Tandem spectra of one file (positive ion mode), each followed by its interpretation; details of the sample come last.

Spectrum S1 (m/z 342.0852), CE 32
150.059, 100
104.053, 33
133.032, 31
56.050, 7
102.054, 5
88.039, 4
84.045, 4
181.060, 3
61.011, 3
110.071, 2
Likely formula C11H19NO9S ([M+H]+, ion C11H20NO9S+). Likely class: Carboxylic acids and derivatives. Observed at 67 s.
Peak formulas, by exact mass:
56.050 C3H6N+
88.039 C3H6NO2+
102.054 C4H8NO2+
104.053 C4H10NS+
133.032 C5H9O2S+
150.059 C5H12NO2S+

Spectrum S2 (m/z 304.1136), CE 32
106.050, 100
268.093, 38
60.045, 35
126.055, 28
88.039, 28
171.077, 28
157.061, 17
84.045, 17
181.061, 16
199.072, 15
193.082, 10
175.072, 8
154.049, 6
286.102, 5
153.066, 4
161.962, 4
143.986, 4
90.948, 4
Likely formula C11H17N3O7 ([M+H]+, ion C11H18N3O7+). Observed at 68 s.
Chance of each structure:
O=C1CCC(C(=O)NC(CO)C(=O)NC(CO)C(=O)O)N1 as [M+H]+ (in silico), p=0.09
Glu-Ser-Ser, NC(CCC(=O)O)C(=O)NC(CO)C(=O)NC(CO)C(=O)O as [M+H-H2O]+, p=0.05
none of these, p=0.86
Peak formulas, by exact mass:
60.045 C2H6NO+
84.045 C4H6NO+
88.039 C3H6NO2+
106.050 C3H8NO3+
126.055 C6H8NO2+
153.066 C7H9N2O2+
154.049 C7H8NO3+
157.061 C6H9N2O3+
171.077 C7H11N2O3+
175.072 C6H11N2O4+
181.061 C8H9N2O3+
193.082 C6H13N2O5+
199.072 C8H11N2O4+
268.093 C11H14N3O5+

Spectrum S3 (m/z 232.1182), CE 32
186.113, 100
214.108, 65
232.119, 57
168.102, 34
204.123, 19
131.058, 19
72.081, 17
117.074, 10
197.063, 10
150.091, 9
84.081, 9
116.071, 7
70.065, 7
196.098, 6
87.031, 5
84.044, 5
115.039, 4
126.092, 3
Ion formula C10H18NO5+; adduct and structure open. Likely class: Carboxylic acids and derivatives. Observed at 69 s.
Chance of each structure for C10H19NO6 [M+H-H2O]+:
CC(C)C(NCC(=O)C(O)C(O)CO)C(=O)O, p=0.34
CC(C)C(NCC1(O)OCC(O)C1O)C(=O)O (in silico), p=0.03
none of these, p=0.63
Peak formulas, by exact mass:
70.065 C4H8N+
72.081 C4H10N+
84.044 C4H6NO+
84.081 C5H10N+
116.071 C5H10NO2+
150.091 C9H12NO+
168.102 C9H14NO2+
186.113 C9H16NO3+
204.123 C9H18NO4+
214.108 C10H16NO4+
232.119 C10H18NO5+ precursor

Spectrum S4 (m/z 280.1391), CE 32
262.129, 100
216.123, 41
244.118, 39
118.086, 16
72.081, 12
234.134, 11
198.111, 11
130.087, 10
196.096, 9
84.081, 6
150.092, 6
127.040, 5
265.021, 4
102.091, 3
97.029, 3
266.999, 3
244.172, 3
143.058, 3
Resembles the [M+H]+ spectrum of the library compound (CC(C)CC(NC(C=O)C(O)C(O)C(O)CO)C(=O)O, m/z 294.1547); the precursor differs by -CH2. That gives C11H21NO7 ([M+H]+). Suggests one CH2 fewer (demethylated form or lower homolog). Treat the relationship as a lead only. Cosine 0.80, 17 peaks. Observed at 69 s.
Peak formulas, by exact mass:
72.081 C4H10N+
97.029 C5H5O2+
118.086 C5H12NO2+
127.040 C6H7O3+
150.092 C9H12NO+
196.096 C10H14NO3+
216.123 C10H18NO4+
234.134 C10H20NO5+
244.118 C11H18NO5+
262.129 C11H20NO6+

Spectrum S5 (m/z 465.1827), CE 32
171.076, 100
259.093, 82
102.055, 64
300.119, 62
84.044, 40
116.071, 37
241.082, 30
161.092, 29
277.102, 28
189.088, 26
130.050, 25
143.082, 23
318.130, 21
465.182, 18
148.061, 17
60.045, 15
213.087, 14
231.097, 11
Likely formula C17H28N4O11 ([M+H]+, ion C17H29N4O11+). Likely class: Polypeptides. Observed at 69 s.
Chance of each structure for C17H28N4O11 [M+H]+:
CC(O)C(NC(=O)C(N)CO)C(=O)NC(CCC(=O)O)C(=O)NC(CCC(=O)O)C(=O)O (in silico), p=0.18
none of these, p=0.82
Peak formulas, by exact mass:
60.045 C2H6NO+
84.044 C4H6NO+
102.055 C4H8NO2+
116.071 C5H10NO2+
130.050 C5H8NO3+
143.082 C6H11N2O2+
148.061 C5H10NO4+
161.092 C6H13N2O3+
171.076 C7H11N2O3+
189.088 C7H13N2O4+
213.087 C9H13N2O4+
231.097 C9H15N2O5+
241.082 C10H13N2O5+
259.093 C10H15N2O6+
277.102 C10H17N2O7+
300.119 C12H18N3O6+
318.130 C12H20N3O7+
465.182 C17H29N4O11+ precursor

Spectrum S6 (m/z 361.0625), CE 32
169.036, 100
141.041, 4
Level 4: C11H12N4O10 | [M+H]+. Observed at 70 s.
Peak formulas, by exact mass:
141.041 C4H5N4O2+
169.036 C5H5N4O3+

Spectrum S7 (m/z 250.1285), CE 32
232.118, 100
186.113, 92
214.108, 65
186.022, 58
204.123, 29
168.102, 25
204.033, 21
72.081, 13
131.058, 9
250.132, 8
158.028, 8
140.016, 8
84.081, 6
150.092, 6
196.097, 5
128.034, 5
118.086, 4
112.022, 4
Likely formula C10H19NO6 ([M+H]+, ion C10H20NO6+). Likely class: Carboxylic acids and derivatives. Observed at 70 s.
Chance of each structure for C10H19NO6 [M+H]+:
CC(C)C(NCC1(O)OCC(O)C1O)C(=O)O (in silico), p=0.14
CC(C)C(NCC(=O)C(O)C(O)CO)C(=O)O, p=0.13
O=C(O)CCCCNCC1(O)OCC(O)C1O, p=0.04
none of these, p=0.69
Peak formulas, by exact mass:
72.081 C4H10N+
84.081 C5H10N+
118.086 C5H12NO2+
128.034 C5H6NO3+
150.092 C9H12NO+
168.102 C9H14NO2+
186.113 C9H16NO3+
196.097 C10H14NO3+
204.123 C9H18NO4+
214.108 C10H16NO4+
232.118 C10H18NO5+

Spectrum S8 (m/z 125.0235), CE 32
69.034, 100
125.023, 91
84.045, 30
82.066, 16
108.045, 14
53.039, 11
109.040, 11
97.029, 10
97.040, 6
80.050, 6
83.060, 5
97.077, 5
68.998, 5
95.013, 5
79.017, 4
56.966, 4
Ion formula C6H5O3+; adduct and structure open. This ion alone may not settle the call. Observed at 70 s.
Peak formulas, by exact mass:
53.039 C4H5+
68.998 C3HO2+
69.034 C4H5O+
79.017 C5H3O+
95.013 C5H3O2+
97.029 C5H5O2+
125.023 C6H5O3+ precursor

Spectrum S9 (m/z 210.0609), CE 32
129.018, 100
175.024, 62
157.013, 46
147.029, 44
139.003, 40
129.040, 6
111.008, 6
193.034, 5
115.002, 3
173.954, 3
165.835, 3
Putatively Citric acid (C6H8O7, [M+NH4]+): O=C(O)CC(O)(CC(=O)O)C(=O)O Regioisomers cannot be ruled out by MS2. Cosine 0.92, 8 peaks. Observed at 71 s.
Peak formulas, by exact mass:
111.008 C5H3O3+
115.002 C4H3O4+
129.018 C5H5O4+
147.029 C5H7O5+
157.013 C6H5O5+
175.024 C6H7O6+
193.034 C6H9O7+

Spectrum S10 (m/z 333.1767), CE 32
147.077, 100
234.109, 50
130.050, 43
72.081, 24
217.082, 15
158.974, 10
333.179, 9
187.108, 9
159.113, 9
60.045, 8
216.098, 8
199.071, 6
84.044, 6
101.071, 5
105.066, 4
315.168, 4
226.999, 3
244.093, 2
Likely formula C13H24N4O6 ([M+H]+, ion C13H25N4O6+). Likely class: Polypeptides. Observed at 71 s.
Chance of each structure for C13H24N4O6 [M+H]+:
Val-Ser-Gln, CC(C)C(N)C(=O)NC(CO)C(=O)NC(CCC(N)=O)C(=O)O, p=0.43
none of these, p=0.57
Peak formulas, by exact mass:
60.045 C2H6NO+
72.081 C4H10N+
84.044 C4H6NO+
101.071 C4H9N2O+
105.066 C3H9N2O2+
130.050 C5H8NO3+
147.077 C5H11N2O3+
159.113 C7H15N2O2+
187.108 C8H15N2O3+
199.071 C8H11N2O4+
216.098 C8H14N3O4+
217.082 C8H13N2O5+
234.109 C8H16N3O5+
333.179 C13H25N4O6+ precursor

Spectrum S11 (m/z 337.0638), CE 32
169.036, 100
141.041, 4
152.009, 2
Ion formula C10H9N8O6+; adduct and structure open. Observed at 71 s.
Peak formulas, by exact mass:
169.036 C5H5N4O3+

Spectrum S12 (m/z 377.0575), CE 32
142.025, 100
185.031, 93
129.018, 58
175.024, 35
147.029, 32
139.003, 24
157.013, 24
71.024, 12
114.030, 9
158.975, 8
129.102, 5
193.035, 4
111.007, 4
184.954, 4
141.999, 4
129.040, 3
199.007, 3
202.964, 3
Best formula C11H12N4O11 as [M+H]+; not identified further. Observed at 71 s.
Peak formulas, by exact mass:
71.024 C2H3N2O+
111.007 C5H3O3+
114.030 C3H4N3O2+
129.018 C5H5O4+
142.025 C4H4N3O3+
147.029 C5H7O5+
157.013 C6H5O5+
175.024 C6H7O6+
185.031 C5H5N4O4+

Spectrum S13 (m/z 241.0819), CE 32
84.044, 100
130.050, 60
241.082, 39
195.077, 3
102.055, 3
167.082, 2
Ion formula C10H13N2O5+; adduct and structure open. Likely class: Carboxylic acids and derivatives. Observed at 72 s.
Peak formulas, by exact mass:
84.044 C4H6NO+
130.050 C5H8NO3+
241.082 C10H13N2O5+ precursor

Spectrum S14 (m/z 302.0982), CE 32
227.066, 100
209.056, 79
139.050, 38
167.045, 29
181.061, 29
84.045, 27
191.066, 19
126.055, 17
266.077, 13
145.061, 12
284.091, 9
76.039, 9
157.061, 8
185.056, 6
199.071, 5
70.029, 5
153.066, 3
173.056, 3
Ion formula C11H16N3O7+; adduct and structure open. Observed at 73 s.
Peak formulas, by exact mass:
70.029 C3H4NO+
76.039 C2H6NO2+
84.045 C4H6NO+
126.055 C6H8NO2+
139.050 C6H7N2O2+
145.061 C5H9N2O3+
157.061 C6H9N2O3+
167.045 C7H7N2O3+
181.061 C8H9N2O3+
185.056 C7H9N2O4+
191.066 C6H11N2O5+
199.071 C8H11N2O4+
209.056 C9H9N2O4+
227.066 C9H11N2O5+
266.077 C11H12N3O5+

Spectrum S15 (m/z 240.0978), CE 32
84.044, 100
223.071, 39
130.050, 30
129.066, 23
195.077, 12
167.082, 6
Ion formula C10H14N3O4+; adduct and structure open. Observed at 73 s.
Chance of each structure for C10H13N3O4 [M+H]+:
N-(2,6-dioxopiperidin-3-yl)-5-oxopyrrolidine-2-carboxamide, O=C1CCC(NC(=O)C2CCC(=O)N2)C(=O)N1, p=0.22
none of these, p=0.78
Peak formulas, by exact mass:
84.044 C4H6NO+
129.066 C5H9N2O2+
130.050 C5H8NO3+
167.082 C8H11N2O2+
195.077 C9H11N2O3+
223.071 C10H11N2O4+

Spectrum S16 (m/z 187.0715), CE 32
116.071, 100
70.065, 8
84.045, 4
Ion formula C7H11N2O4+; adduct and structure open. Observed at 73 s.
Peak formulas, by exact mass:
70.065 C4H8N+
116.071 C5H10NO2+

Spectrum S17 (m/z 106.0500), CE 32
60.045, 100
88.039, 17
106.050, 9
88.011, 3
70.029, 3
Ion formula C3H8NO3+; adduct and structure open. Likely class: Carboxylic acids and derivatives. Observed at 74 s.
Peak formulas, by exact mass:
60.045 C2H6NO+
88.039 C3H6NO2+
106.050 C3H8NO3+ precursor

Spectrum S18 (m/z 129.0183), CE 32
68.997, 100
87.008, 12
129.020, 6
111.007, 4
Ion formula C5H5O4+; adduct and structure open. Possibly formed in the source. Observed at 74 s.
Peak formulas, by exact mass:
68.997 C3HO2+
87.008 C3H3O3+

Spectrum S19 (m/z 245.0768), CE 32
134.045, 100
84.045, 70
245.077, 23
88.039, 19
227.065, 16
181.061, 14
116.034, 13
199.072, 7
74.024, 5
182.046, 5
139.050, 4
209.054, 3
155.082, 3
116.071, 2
Ion formula C9H13N2O6+; adduct and structure open. Observed at 74 s.
Peak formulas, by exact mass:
74.024 C2H4NO2+
84.045 C4H6NO+
88.039 C3H6NO2+
116.034 C4H6NO3+
134.045 C4H8NO4+
181.061 C8H9N2O3+
182.046 C8H8NO4+
199.072 C8H11N2O4+
245.077 C9H13N2O6+ precursor

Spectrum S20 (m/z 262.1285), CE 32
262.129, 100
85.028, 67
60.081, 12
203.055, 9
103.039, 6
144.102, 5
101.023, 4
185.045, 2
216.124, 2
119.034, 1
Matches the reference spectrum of CAR 4:1;O2: C11H19NO6, ion [M+H]+. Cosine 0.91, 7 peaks. Observed at 74 s.
Peak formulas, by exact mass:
60.081 C3H10N+
85.028 C4H5O2+
101.023 C4H5O3+
103.039 C4H7O3+
144.102 C7H14NO2+
185.045 C8H9O5+
203.055 C8H11O6+
262.129 C11H20NO6+ precursor

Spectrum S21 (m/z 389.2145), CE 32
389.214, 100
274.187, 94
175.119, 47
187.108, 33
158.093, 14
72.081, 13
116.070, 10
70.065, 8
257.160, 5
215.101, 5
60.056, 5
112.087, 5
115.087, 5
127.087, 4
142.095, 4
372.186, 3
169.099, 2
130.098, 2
Likely formula C15H28N6O6 ([M+H]+, ion C15H29N6O6+). Likely class: Polypeptides. Observed at 74 s.
Chance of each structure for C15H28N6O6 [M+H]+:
aspartylvalylarginine, CC(C)C(NC(=O)C(N)CC(=O)O)C(=O)NC(CCCN=C(N)N)C(=O)O, p=0.43
none of these, p=0.57
Peak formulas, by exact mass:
70.065 C4H8N+
72.081 C4H10N+
112.087 C5H10N3+
115.087 C5H11N2O+
116.070 C5H10NO2+
127.087 C6H11N2O+
158.093 C6H12N3O2+
175.119 C6H15N4O2+
187.108 C8H15N2O3+
257.160 C11H21N4O3+
274.187 C11H24N5O3+
389.214 C15H29N6O6+ precursor

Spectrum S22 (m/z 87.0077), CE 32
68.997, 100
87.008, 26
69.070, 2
Ion formula C3H3O3+; adduct and structure open. Possibly formed in the source. Observed at 75 s.
Peak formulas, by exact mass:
68.997 C3HO2+
87.008 C3H3O3+ precursor

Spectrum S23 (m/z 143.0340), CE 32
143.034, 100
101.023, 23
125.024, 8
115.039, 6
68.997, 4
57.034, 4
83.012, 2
Likely formula C6H6O4 ([M+H]+, ion C6H7O4+). Observed at 75 s.
Chance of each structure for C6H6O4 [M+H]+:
O=c1cc(O)oc(CO)c1, p=0.16
COc1cc(O)cc(=O)o1 (in silico), p=0.04
Cc1oc(O)cc(=O)c1O (in silico), p=0.03
none of these, p=0.77
Peak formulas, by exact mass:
57.034 C3H5O+
68.997 C3HO2+
83.012 C4H3O2+
101.023 C4H5O3+
115.039 C5H7O3+
143.034 C6H7O4+ precursor

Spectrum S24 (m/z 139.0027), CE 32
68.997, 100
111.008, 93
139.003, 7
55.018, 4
Ion formula C6H3O4+; adduct and structure open. Possibly formed in the source. Observed at 75 s.
Peak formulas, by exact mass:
68.997 C3HO2+
111.008 C5H3O3+
139.003 C6H3O4+ precursor

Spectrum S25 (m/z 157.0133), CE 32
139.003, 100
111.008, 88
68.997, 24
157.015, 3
Ion formula C6H5O5+; adduct and structure open. Possibly formed in the source. Observed at 75 s.
Peak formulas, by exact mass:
68.997 C3HO2+
111.008 C5H3O3+
157.015 C6H5O5+ precursor

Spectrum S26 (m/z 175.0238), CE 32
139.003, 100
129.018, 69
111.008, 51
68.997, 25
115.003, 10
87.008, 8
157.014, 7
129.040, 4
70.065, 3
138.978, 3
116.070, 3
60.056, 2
Ion formula C6H7O6+; adduct and structure open. Possibly formed in the source. Observed at 75 s.
Peak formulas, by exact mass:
68.997 C3HO2+
87.008 C3H3O3+
111.008 C5H3O3+
115.003 C4H3O4+
129.018 C5H5O4+
157.014 C6H5O5+

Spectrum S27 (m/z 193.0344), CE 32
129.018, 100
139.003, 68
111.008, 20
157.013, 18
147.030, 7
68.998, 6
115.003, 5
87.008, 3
Neutral formula C6H8O7 ([M+H]+); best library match Citric acid, SMILES C(C(=O)O)C(O)(CC(=O)O)C(=O)O. No standard was run, so an isomer is possible. (Carboxylic acids and derivatives). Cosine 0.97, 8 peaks. Observed at 75 s.
Peak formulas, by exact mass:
68.998 C3HO2+
87.008 C3H3O3+
111.008 C5H3O3+
115.003 C4H3O4+
129.018 C5H5O4+
147.030 C5H7O5+
157.013 C6H5O5+

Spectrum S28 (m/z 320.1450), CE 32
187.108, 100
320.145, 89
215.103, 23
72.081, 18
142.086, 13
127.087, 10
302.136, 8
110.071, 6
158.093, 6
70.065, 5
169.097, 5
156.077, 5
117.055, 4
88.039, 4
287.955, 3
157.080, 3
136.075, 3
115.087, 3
Likely formula C12H21N3O7 ([M+H]+, ion C12H22N3O7+). Likely class: Polypeptides. Observed at 76 s.
Chance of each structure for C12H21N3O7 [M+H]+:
Asp-Val-Ser, CC(C)C(NC(=O)C(N)CC(=O)O)C(=O)NC(CO)C(=O)O, p=0.49
none of these, p=0.51
Peak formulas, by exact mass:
70.065 C4H8N+
72.081 C4H10N+
110.071 C5H8N3+
127.087 C6H11N2O+
142.086 C7H12NO2+
156.077 C6H10N3O2+
158.093 C6H12N3O2+
169.097 C8H13N2O2+
187.108 C8H15N2O3+
215.103 C9H15N2O4+
320.145 C12H22N3O7+ precursor

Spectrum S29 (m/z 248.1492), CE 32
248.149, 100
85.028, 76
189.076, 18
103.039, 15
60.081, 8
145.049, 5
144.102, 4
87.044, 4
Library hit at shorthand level: CAR 4:0;O | C11H21NO5 | [M+H]+. Class: acylcarnitine. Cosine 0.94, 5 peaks. Observed at 78 s.
Peak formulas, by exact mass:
60.081 C3H10N+
85.028 C4H5O2+
103.039 C4H7O3+
144.102 C7H14NO2+
189.076 C8H13O5+
248.149 C11H22NO5+ precursor

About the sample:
Sample origin: Homo sapiens
Mass spectrometer: Thermo Q Exactive HF-X Orbitrap
Material: seminal plasma
Clinical group: normal semen quality
Birth outcome: Live birth
Sample metadata: chromatography: Reversed phase; Acquity UPLC HSS T3 C18 (100 x 2.1mm, 1.8um); seminal quality: NSQ
Data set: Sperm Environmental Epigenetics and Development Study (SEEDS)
